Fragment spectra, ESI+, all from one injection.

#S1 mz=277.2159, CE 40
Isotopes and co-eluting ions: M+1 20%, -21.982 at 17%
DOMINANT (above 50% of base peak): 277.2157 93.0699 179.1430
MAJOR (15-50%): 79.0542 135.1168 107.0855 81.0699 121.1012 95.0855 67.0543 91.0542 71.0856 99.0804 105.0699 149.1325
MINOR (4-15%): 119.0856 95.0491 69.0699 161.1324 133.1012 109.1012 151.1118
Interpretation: The ion is C18H29O2+. Retention 8.8 min.
Peak assignments: 277.2157 precursor; 179.1430 C12H19O+ (C6H10O lost); 161.1324 C12H17+; 151.1118 C10H15O+; 149.1325 C11H17+; 135.1168 C10H15+; 133.1012 C10H13+; 121.1012 C9H13+; 119.0856 C9H11+; 109.1012 C8H13+; 107.0855 C8H11+; 105.0699 C8H9+; 99.0804 C6H11O+; 95.0855 C7H11+; 95.0491 C6H7O+; 93.0699 C7H9+; 91.0542 C7H7+; 81.0699 C6H9+; 79.0542 C6H7+; 71.0856 C5H11+; 69.0699 C5H9+; 67.0543 C5H7+

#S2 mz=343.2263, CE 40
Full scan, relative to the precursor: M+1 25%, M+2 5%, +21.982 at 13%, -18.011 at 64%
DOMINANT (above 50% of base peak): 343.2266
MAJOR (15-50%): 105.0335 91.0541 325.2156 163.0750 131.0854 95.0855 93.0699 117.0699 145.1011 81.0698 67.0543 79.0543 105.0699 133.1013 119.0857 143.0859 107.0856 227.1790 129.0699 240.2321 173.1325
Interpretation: The ion is C22H31O3+. Retention 8.8 min.
Peak assignments: 343.2266 precursor; 325.2156 C22H29O2+ (H2O lost); 227.1790 C17H23+; 173.1325 C13H17+; 163.0750 C10H11O2+; 145.1011 C11H13+; 143.0859 C11H11+; 133.1013 C10H13+; 131.0854 C10H11+; 129.0699 C10H9+; 119.0857 C9H11+; 117.0699 C9H9+; 107.0856 C8H11+; 105.0699 C8H9+; 105.0335 C7H5O+; 95.0855 C7H11+; 93.0699 C7H9+; 91.0541 C7H7+; 81.0698 C6H9+; 79.0543 C6H7+; 67.0543 C5H7+

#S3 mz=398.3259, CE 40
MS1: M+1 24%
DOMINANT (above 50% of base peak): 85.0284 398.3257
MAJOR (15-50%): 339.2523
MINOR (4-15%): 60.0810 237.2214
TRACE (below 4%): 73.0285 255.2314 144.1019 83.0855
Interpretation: CAR 16:1, C23H43NO4, [M+H]+; acylcarnitine by its class-specific fragments. The chain is known only by its carbons and double bonds. Retention 8.8 min.
Peak assignments: 398.3257 precursor; 339.2523 C20H35O4+ (C3H9N lost); 237.2214 C16H29O+; 85.0284 C4H5O2+; 60.0810 C3H10N+

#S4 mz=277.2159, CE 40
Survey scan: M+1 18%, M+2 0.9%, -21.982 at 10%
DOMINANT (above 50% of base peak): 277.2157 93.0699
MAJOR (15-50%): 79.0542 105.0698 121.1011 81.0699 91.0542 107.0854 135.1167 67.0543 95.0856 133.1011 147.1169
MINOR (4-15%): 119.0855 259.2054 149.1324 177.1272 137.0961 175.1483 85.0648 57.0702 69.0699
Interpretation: The ion is C18H29O2+. Retention 8.7 min.
Peak assignments: 277.2157 precursor; 259.2054 C18H27O+ (H2O lost); 177.1272 C12H17O+; 175.1483 C13H19+; 149.1324 C11H17+; 147.1169 C11H15+; 137.0961 C9H13O+; 135.1167 C10H15+; 133.1011 C10H13+; 121.1011 C9H13+; 119.0855 C9H11+; 107.0854 C8H11+; 105.0698 C8H9+; 95.0856 C7H11+; 93.0699 C7H9+; 91.0542 C7H7+; 85.0648 C5H9O+; 81.0699 C6H9+; 79.0542 C6H7+; 69.0699 C5H9+; 67.0543 C5H7+; 57.0702 C4H9+

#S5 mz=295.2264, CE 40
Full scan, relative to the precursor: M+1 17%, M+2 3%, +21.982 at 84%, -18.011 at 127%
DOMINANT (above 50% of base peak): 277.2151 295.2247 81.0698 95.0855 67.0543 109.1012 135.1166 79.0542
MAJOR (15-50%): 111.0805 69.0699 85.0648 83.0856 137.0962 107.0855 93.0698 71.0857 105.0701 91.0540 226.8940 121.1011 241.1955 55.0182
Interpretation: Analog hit: FA 18:4 | [M+H]+ | delta +18.0106 | +H2O. Ion formula C18H31O3+. Treat the relationship as a lead only. Retention 8.8 min.
Peak assignments: 295.2247 precursor; 277.2151 C18H29O2+ (H2O lost); 137.0962 C9H13O+; 135.1166 C10H15+; 121.1011 C9H13+; 111.0805 C7H11O+; 109.1012 C8H13+; 107.0855 C8H11+; 105.0701 C8H9+; 95.0855 C7H11+; 93.0698 C7H9+; 91.0540 C7H7+; 85.0648 C5H9O+; 83.0856 C6H11+; 81.0698 C6H9+; 79.0542 C6H7+; 71.0857 C5H11+; 69.0699 C5H9+; 67.0543 C5H7+; 55.0182 C3H3O+

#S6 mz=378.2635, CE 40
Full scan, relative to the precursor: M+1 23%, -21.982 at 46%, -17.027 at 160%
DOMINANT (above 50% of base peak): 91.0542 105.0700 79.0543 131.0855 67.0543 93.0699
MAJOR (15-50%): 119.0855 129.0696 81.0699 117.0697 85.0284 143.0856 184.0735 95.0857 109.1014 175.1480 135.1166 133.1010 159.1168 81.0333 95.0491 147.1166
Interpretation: Level 4: C22H36NO4+. Retention 8.8 min.
Peak assignments: 184.0735 C9H12O4+•; 175.1480 C13H19+; 159.1168 C12H15+; 147.1166 C11H15+; 143.0856 C11H11+; 135.1166 C10H15+; 133.1010 C10H13+; 131.0855 C10H11+; 129.0696 C10H9+; 119.0855 C9H11+; 117.0697 C9H9+; 109.1014 C8H13+; 105.0700 C8H9+; 95.0857 C7H11+; 95.0491 C6H7O+; 93.0699 C7H9+; 91.0542 C7H7+; 85.0284 C4H5O2+; 81.0699 C6H9+; 81.0333 C5H5O+; 79.0543 C6H7+; 67.0543 C5H7+

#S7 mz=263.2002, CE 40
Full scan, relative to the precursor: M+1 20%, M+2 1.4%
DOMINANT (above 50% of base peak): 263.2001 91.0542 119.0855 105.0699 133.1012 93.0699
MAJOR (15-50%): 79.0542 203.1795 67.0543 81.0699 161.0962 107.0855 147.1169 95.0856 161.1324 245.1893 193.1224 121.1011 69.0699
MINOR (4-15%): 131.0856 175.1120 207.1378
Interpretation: The ion is C17H27O2+. Retention 8.7 min.
Peak assignments: 263.2001 precursor; 245.1893 C17H25O+ (H2O lost); 207.1378 C13H19O2+ (C4H8 lost); 203.1795 C15H23+ (C2H4O2 lost); 193.1224 C12H17O2+ (C5H10 lost); 175.1120 C12H15O+ (C5H12O lost); 161.1324 C12H17+; 161.0962 C11H13O+; 147.1169 C11H15+; 133.1012 C10H13+; 131.0856 C10H11+; 121.1011 C9H13+; 119.0855 C9H11+; 107.0855 C8H11+; 105.0699 C8H9+; 95.0856 C7H11+; 93.0699 C7H9+; 91.0542 C7H7+; 81.0699 C6H9+; 79.0542 C6H7+; 69.0699 C5H9+; 67.0543 C5H7+

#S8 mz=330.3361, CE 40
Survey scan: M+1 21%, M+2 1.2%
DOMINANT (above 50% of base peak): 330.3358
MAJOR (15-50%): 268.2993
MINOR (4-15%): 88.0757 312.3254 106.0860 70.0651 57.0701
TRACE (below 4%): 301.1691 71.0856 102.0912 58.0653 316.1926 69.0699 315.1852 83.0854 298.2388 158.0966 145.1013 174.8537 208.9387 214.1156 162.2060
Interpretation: The ion is C20H44NO2+. Retention 8.8 min.
Candidates, with the chance of each: 2-[hexadecyl(2-hydroxyethyl)amino]ethanol, CCCCCCCCCCCCCCCCN(CCO)CCO as [M+H]+: 32%; eicosanoate, CCCCCCCCCCCCCCCCCCCC(=O)O as [M+NH4]+: 3%; not listed: 65%
Peak assignments: 330.3358 precursor; 312.3254 C20H42NO+ (H2O lost); 268.2993 C18H38N+ (C2H6O2 lost); 106.0860 C4H12NO2+; 102.0912 C5H12NO+; 88.0757 C4H10NO+; 83.0854 C6H11+; 71.0856 C5H11+; 70.0651 C4H8N+; 69.0699 C5H9+; 58.0653 C3H8N+; 57.0701 C4H9+

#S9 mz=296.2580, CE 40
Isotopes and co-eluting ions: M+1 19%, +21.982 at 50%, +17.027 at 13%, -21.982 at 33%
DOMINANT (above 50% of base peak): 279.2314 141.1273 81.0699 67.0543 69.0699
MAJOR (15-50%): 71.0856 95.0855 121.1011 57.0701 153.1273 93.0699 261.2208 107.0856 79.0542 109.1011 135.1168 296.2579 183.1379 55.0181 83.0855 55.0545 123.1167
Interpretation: The ion is C18H34NO2+. Retention 8.8 min.
Peak assignments: 296.2579 precursor; 279.2314 C18H31O2+ (NH3 lost); 261.2208 C18H29O+ (H2O + NH3 lost); 183.1379 C11H19O2+; 153.1273 C10H17O+; 141.1273 C9H17O+; 135.1168 C10H15+; 123.1167 C9H15+; 121.1011 C9H13+; 109.1011 C8H13+; 107.0856 C8H11+; 95.0855 C7H11+; 93.0699 C7H9+; 83.0855 C6H11+; 81.0699 C6H9+; 79.0542 C6H7+; 71.0856 C5H11+; 69.0699 C5H9+; 67.0543 C5H7+; 57.0701 C4H9+; 55.0545 C4H7+; 55.0181 C3H3O+

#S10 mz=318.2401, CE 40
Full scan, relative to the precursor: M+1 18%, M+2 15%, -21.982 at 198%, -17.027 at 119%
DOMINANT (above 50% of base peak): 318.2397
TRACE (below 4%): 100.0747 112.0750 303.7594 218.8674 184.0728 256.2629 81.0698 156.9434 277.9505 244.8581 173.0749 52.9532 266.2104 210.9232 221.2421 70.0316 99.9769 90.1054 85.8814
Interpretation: Not annotated. Retention 8.8 min.

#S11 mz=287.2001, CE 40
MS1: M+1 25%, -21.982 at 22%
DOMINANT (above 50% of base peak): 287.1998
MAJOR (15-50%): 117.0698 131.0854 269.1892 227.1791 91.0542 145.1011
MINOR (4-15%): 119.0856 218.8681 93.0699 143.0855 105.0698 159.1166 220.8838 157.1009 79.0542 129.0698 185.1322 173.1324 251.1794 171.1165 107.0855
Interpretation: The ion is C19H27O2+. Retention 8.8 min.
Peak assignments: 287.1998 precursor; 269.1892 C19H25O+ (H2O lost); 251.1794 C19H23+ (2 H2O lost); 227.1791 C17H23+ (C2H4O2 lost); 185.1322 C14H17+; 173.1324 C13H17+; 171.1165 C13H15+; 159.1166 C12H15+; 157.1009 C12H13+; 145.1011 C11H13+; 143.0855 C11H11+; 131.0854 C10H11+; 129.0698 C10H9+; 119.0856 C9H11+; 117.0698 C9H9+; 107.0855 C8H11+; 105.0698 C8H9+; 93.0699 C7H9+; 91.0542 C7H7+; 79.0542 C6H7+

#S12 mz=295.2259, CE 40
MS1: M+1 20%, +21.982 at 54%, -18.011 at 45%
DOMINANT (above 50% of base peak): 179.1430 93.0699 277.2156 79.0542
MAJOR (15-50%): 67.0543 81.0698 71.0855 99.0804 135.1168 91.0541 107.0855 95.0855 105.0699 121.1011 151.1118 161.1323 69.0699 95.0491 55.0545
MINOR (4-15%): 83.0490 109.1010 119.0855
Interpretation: C18H31O3+; most likely C18H30O3 as [M+H]+. No structure assigned. Retention 8.8 min.
Peak assignments: 277.2156 C18H29O2+ (H2O lost); 179.1430 C12H19O+; 161.1323 C12H17+; 151.1118 C10H15O+; 135.1168 C10H15+; 121.1011 C9H13+; 119.0855 C9H11+; 109.1010 C8H13+; 107.0855 C8H11+; 105.0699 C8H9+; 99.0804 C6H11O+; 95.0855 C7H11+; 95.0491 C6H7O+; 93.0699 C7H9+; 91.0541 C7H7+; 83.0490 C5H7O+; 81.0698 C6H9+; 79.0542 C6H7+; 71.0855 C5H11+; 69.0699 C5H9+; 67.0543 C5H7+; 55.0545 C4H7+

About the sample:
Organism: Homo sapiens
Mass spectrometer: Thermo Q Exactive HF-X Orbitrap
Material: monocytes (cultured cells)
Method: reversed phase C18, positive mode
Treatment: beta-glucan
Sample: sample source: Cultured cells; chromatography: Reversed phase; ACQUITY UPLC BEH C18 (100 x 2.1mm,1.7um)
Title: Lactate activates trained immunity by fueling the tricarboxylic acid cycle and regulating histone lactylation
